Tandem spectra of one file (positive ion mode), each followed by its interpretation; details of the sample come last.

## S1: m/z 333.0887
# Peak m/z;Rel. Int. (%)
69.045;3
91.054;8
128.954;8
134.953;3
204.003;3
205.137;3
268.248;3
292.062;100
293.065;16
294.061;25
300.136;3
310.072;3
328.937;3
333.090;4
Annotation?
Unassigned. RT = 8.3 min

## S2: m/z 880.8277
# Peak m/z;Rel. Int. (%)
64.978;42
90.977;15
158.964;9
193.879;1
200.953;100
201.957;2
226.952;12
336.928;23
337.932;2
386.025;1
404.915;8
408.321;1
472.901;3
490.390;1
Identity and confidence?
No confident match or formula. RT = 8.3 min

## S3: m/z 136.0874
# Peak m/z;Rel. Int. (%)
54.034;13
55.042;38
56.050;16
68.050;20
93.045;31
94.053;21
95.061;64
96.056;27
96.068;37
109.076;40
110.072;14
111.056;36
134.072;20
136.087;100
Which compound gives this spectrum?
Composition C7H10N3+; not identified further. RT = 8.2 min.
Peak formulas, by exact mass: 54.034 C3H4N+ (C4H6N2 lost); 56.050 C3H6N+ (C4H4N2 lost); 68.050 C4H6N+ (C3H4N2 lost); 93.045 C5H5N2+ (C2H5N lost); 94.053 C5H6N2+•; 95.061 C5H7N2+ (C2H3N lost); 96.056 C4H6N3+ (C3H4 lost); 109.076 C6H9N2+ (HCN lost); 110.072 C5H8N3+ (C2H2 lost); 136.087 C7H10N3+ precursor

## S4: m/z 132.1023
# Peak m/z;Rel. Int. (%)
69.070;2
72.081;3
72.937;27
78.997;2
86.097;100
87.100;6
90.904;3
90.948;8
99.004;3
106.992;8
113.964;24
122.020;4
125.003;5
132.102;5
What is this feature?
Likely formula C6H13NO2 ([M+H]+, ion C6H14NO2+). Class: Carboxylic acids and derivatives. RT = 9.1 min.
Possible structures for C6H13NO2 [M+H]+ (probability): 15% Leucine, CC(C)CC(N)C(=O)O; 12% Isoleucine, CCC(C)C(N)C(=O)O; 5% Norleucine, CCCCC(N)C(=O)O; 68% something else
Peak formulas, by exact mass: 86.097 C5H12N+ (CH2O2 lost); 132.102 C6H14NO2+ precursor

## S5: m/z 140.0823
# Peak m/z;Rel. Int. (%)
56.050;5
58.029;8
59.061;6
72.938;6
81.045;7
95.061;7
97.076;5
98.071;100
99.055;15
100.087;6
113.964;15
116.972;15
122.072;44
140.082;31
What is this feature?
Likely formula C6H9N3O ([M+H]+, ion C6H10N3O+). Class: Organonitrogen compounds. RT = 8.2 min.
Peak formulas, by exact mass: 56.050 C3H6N+ (C3H4N2O lost); 58.029 C2H4NO+ (C4H6N2 lost); 59.061 C2H7N2+ (C4H3NO lost); 81.045 C4H5N2+ (C2H5NO lost); 95.061 C5H7N2+ (CH3NO lost); 97.076 C5H9N2+ (HNCO lost); 98.071 C4H8N3+ (C2H2O lost); 99.055 C4H7N2O+ (C2H3N lost); 122.072 C6H8N3+ (H2O lost); 140.082 C6H10N3O+ precursor

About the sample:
MS platform: Q Exactive
Sample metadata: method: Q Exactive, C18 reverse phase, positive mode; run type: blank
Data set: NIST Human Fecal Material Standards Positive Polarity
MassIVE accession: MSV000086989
